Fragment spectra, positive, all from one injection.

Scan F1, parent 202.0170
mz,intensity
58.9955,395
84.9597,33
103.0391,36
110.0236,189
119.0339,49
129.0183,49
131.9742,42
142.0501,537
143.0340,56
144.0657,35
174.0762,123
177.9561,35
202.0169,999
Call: Ion C7H8NO4S+; neutral C7H7NO4S, RDBE 5; structure open. RT 99 s.
Fragment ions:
- 58.9955 C2H3S+
- 103.0391 C4H7O3+
- 110.0236 C5H4NO2+
- 129.0183 C5H5O4+
- 131.9742 C3H2NO3S+
- 142.0501 C6H8NO3+
- 143.0340 C6H7O4+
- 202.0169 C7H8NO4S+ (precursor)

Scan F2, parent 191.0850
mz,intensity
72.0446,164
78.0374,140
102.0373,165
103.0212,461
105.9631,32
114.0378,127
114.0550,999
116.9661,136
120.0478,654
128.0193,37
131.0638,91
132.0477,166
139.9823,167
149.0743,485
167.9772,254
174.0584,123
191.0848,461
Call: Composition C7H15N2O2S+; not identified further. Likely class: Carboxylic acids and derivatives. RT 109 s.
Fragment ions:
- 72.0446 C3H6NO+
- 78.0374 C2H8NS+
- 102.0373 C4H8NS+
- 103.0212 C4H7OS+
- 114.0378 C5H8NS+
- 114.0550 C5H8NO2+
- 120.0478 C4H10NOS+
- 131.0638 C5H11N2S+
- 132.0477 C5H10NOS+
- 149.0743 C5H13N2OS+
- 174.0584 C7H12NO2S+
- 191.0848 C7H15N2O2S+ (precursor)

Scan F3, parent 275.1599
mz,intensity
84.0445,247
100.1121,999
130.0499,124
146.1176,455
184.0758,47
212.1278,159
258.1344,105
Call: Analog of gamma-Glutamylleucine (CC(C)CC(NC(=O)CCC(N)C(=O)O)C(=O)O); mass difference +14.0157, +CH2. Ion C12H23N2O5+, neutral C12H22N2O5. Reads as one more CH2 (methylated form or homolog). RT 103 s.
Fragment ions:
- 84.0445 C4H6NO+
- 100.1121 C6H14N+
- 130.0499 C5H8NO3+
- 146.1176 C7H16NO2+
- 212.1278 C11H18NO3+
- 258.1344 C12H20NO5+

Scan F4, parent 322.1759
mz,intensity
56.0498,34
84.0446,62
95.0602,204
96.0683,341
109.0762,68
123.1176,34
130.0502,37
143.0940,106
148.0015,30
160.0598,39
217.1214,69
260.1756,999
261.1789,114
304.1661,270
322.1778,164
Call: Ion formula probably C16H24N3O4+. RT 104 s.
Fragment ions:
- 84.0446 C4H6NO+
- 95.0602 C5H7N2+
- 109.0762 C6H9N2+
- 260.1756 C15H22N3O+
- 304.1661 C16H22N3O3+
- 322.1778 C16H24N3O4+ (precursor)

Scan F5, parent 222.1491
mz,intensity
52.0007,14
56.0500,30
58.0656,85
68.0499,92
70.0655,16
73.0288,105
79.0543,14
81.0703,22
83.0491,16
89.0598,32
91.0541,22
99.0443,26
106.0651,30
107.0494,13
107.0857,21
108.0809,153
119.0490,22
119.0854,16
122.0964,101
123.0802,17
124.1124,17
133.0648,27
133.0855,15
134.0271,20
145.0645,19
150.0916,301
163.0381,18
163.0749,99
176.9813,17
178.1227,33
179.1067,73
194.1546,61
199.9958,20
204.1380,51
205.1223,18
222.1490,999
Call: Ion formula probably C13H20NO2+. RT 100 s.
Fragment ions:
- 56.0500 C3H6N+
- 58.0656 C3H8N+
- 68.0499 C4H6N+
- 70.0655 C4H8N+
- 73.0288 C3H5O2+
- 79.0543 C6H7+
- 81.0703 C6H9+
- 83.0491 C5H7O+
- 91.0541 C7H7+
- 99.0443 C5H7O2+
- 106.0651 C7H8N+
- 107.0494 C7H7O+
- 107.0857 C8H11+
- 108.0809 C7H10N+
- 119.0490 C8H7O+
- 119.0854 C9H11+
- 122.0964 C8H12N+
- 123.0802 C8H11O+
- 124.1124 C8H14N+
- 133.0648 C9H9O+
- 145.0645 C10H9O+
- 150.0916 C9H12NO+
- 163.0749 C10H11O2+
- 178.1227 C11H16NO+
- 179.1067 C11H15O2+
- 194.1546 C12H20NO+
- 204.1380 C13H18NO+
- 205.1223 C13H17O2+
- 222.1490 C13H20NO2+ (precursor)

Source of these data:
Source given for the study: environmental samples
MS platform: Q Exactive
Preparation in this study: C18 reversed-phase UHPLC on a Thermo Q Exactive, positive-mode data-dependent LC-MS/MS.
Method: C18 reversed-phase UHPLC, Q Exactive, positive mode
Project: EMP 500 Metabolomics
MassIVE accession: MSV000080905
